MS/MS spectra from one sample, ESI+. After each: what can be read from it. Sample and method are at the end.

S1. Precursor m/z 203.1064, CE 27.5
strong (>30%): 105.070 [C8H9+ (C5H6O2 lost)] 157.101 [C12H13+ (CH2O2 lost)] 175.112 [C12H15O+ (CO lost)] 203.106 [C13H15O2+ (precursor)]
medium (5-30%): 81.071 [C6H9+] 91.055 [C7H7+] 107.049 [C7H7O+ (C6H8O lost)] 119.086 [C9H11+ (C4H4O2 lost)] 129.070 [C10H9+ (C3H6O2 lost)] 131.086 [C10H11+ (C3H4O2 lost)] 133.065 [C9H9O+ (C4H6O lost)] 133.101 [C10H13+ (C3H2O2 lost)] 142.078 [C11H10+•] 144.093 [C11H12+•] 145.065 [C10H9O+ (C3H6O lost)] 147.117 [C11H15+ (C2O2 lost)] 159.117 [C12H15+ (CO2 lost)] 160.088 [C11H12O+•] 161.060 [C10H9O2+ (C3H6 lost)] 161.096 [C11H13O+ (C2H2O lost)] 185.096 [C13H13O+ (H2O lost)] 188.083 [C12H12O2+•]
Call: Ion formula C13H15O2+; adduct and structure open.

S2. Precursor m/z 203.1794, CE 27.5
strong (>30%): 81.070 [C6H9+] 84.045 95.086 [C7H11+] 105.070 [C8H9+ (C7H14 lost)] 119.086 [C9H11+ (C6H12 lost)] 121.101 [C9H13+ (C6H10 lost)] 126.055 133.101 [C10H13+ (C5H10 lost)] 147.117 [C11H15+ (C4H8 lost)] 203.179 [C15H23+ (precursor)]
medium (5-30%): 60.045 67.055 [C5H7+] 68.050 69.071 [C5H9+] 91.055 [C7H7+] 93.070 [C7H9+] 96.045 97.029 107.086 [C8H11+ (C7H12 lost)] 109.101 [C8H13+ (C7H10 lost)] 114.055 161.132 [C12H17+ (C3H6 lost)]
Call: Ion formula C15H23+; adduct and structure open.

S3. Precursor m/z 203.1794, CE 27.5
strong (>30%): 81.071 [C6H9+] 95.086 [C7H11+] 105.070 [C8H9+ (C7H14 lost)] 107.086 [C8H11+ (C7H12 lost)] 109.101 [C8H13+ (C7H10 lost)] 119.086 [C9H11+ (C6H12 lost)] 133.101 [C10H13+ (C5H10 lost)] 147.117 [C11H15+ (C4H8 lost)] 203.179 [C15H23+ (precursor)]
medium (5-30%): 60.045 67.055 [C5H7+] 68.050 79.055 [C6H7+] 84.045 91.055 [C7H7+] 93.070 [C7H9+] 96.045 97.029 114.055 121.101 [C9H13+ (C6H10 lost)] 126.055 161.132 [C12H17+ (C3H6 lost)]
Call: Ion formula C15H23+; adduct and structure open.

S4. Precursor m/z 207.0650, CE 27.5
strong (>30%): 91.055 [C7H7+ benzyl/tropylium] 119.049 [C8H7O+ (C3H4O3 lost)] 147.044 [C9H7O2+ coumaroyl acylium] 175.039 [C10H7O3+ (CH4O lost)] 192.042 [C10H8O4+•] 207.065 [C11H11O4+ (precursor)]
medium (5-30%): 65.039 [C5H5+] 118.042 [C8H6O+•] 132.021 149.023 [C8H5O3+ (C3H6O lost)] 157.039 164.047 179.070 [C10H11O3+ (CO lost)]
weak (<5%): 77.039 [C6H5+ phenyl] 79.055 [C6H7+] 89.039 [C7H5+] 135.044 [C8H7O2+ (C3H4O2 lost)] 136.052 146.036 162.054 174.032 177.018 [C9H5O4+ (C2H6 lost)]
Call: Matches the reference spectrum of Sinapic acid. Formula C11H12O5, ion [M+H-H2O]+, structure COc1cc(C=CC(=O)O)cc(OC)c1O. Class: Cinnamic acids and derivatives.

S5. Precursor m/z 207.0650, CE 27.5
strong (>30%): 91.055 [C7H7+ benzyl/tropylium] 119.049 [C8H7O+ (C3H4O3 lost)] 147.044 [C9H7O2+ coumaroyl acylium] 175.039 [C10H7O3+ (CH4O lost)] 192.042 [C10H8O4+•] 207.065 [C11H11O4+ (precursor)]
medium (5-30%): 65.039 [C5H5+] 85.029 89.039 [C7H5+] 118.041 [C8H6O+•] 132.021 149.023 [C8H5O3+ (C3H6O lost)] 157.039 164.047 179.070 [C10H11O3+ (CO lost)]
weak (<5%): 105.034 [C7H5O+] 121.029 [C7H5O2+ (C4H6O2 lost)] 123.117 135.044 [C8H7O2+ (C3H4O2 lost)] 146.036 163.039 [C9H7O3+ caffeoyl acylium] 177.018 [C9H5O4+ (C2H6 lost)]
Call: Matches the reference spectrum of Sinapic acid. Formula C11H12O5, ion [M+H-H2O]+, structure COc1cc(C=CC(=O)O)cc(OC)c1O. Compound class: Cinnamic acids and derivatives.

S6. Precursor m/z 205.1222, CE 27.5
strong (>30%): 93.070 [C7H9+] 121.065 [C8H9O+ (C5H8O lost)]
medium (5-30%): 91.055 [C7H7+] 95.050 [C6H7O+] 205.122 [C13H17O2+ (precursor)]
weak (<5%): 53.039 103.055 105.045 105.070 117.070 119.086 122.068 159.117 163.112 177.128
Call: Ion formula C13H17O2+; adduct and structure open.

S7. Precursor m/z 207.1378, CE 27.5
strong (>30%): 67.055 [C5H7+] 69.034 [C4H5O+] 69.071 [C5H9+] 79.055 [C6H7+] 95.050 [C6H7O+] 105.070 [C8H9+] 109.065 [C7H9O+ (C6H10O lost)] 119.086 [C9H11+ (C4H8O2 lost)] 121.101 [C9H13+ (C4H6O2 lost)] 123.044 [C7H7O2+ (C6H12 lost)] 133.101 [C10H13+ (C3H6O2 lost)] 207.138 [C13H19O2+ (precursor)]
medium (5-30%): 81.034 [C5H5O+] 81.071 [C6H9+] 91.055 [C7H7+] 93.070 [C7H9+] 97.065 [C6H9O+] 137.060 [C8H9O2+ (C5H10 lost)] 147.117 [C11H15+ (C2H4O2 lost)] 161.132 [C12H17+ (CH2O2 lost)] 163.112 [C11H15O+ (C2H4O lost)] 189.128 [C13H17O+ (H2O lost)]
Call: Ion formula C13H19O2+; adduct and structure open.

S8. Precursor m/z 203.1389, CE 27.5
strong (>30%): 86.097 [C5H12N+] 132.102 [C6H14NO2+ (C3H5NO lost)]
medium (5-30%): 56.966 60.045 [C2H6NO+] 68.050 [C4H6N+] 69.034 [C4H5O+] 72.081 [C4H10N+] 84.045 [C4H6NO+] 85.029 [C4H5O2+] 96.045 [C5H6NO+] 97.029 [C5H5O2+] 105.070 [C8H9+ (CH10N2O3 lost)] 110.060 [C6H8NO+ (C3H11NO2 lost)] 114.055 [C5H8NO2+ (C4H11NO lost)] 119.019 119.086 126.055 [C6H8NO2+ (C3H11NO lost)] 133.101 147.117 157.133 [C8H17N2O+ (CH2O2 lost)] 161.029 203.142
Call: C9H19N2O3+; most likely C9H18N2O3 as [M+H]+. No structure assigned. Class: Carboxylic acids and derivatives.
Structure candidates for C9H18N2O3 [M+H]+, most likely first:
  Ala-Leu, CC(C)CC(NC(=O)C(C)N)C(=O)O (20%)
  Ala-Ile, CCC(C)C(NC(=O)C(C)N)C(=O)O (8%)
  none of these (72%)

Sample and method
Species named by the depositors: Opuntia dillenii
Acquired on: Q Exactive
Dataset: Reference metabolome of Opuntia dillenii, several tissues, redundant spectra removed
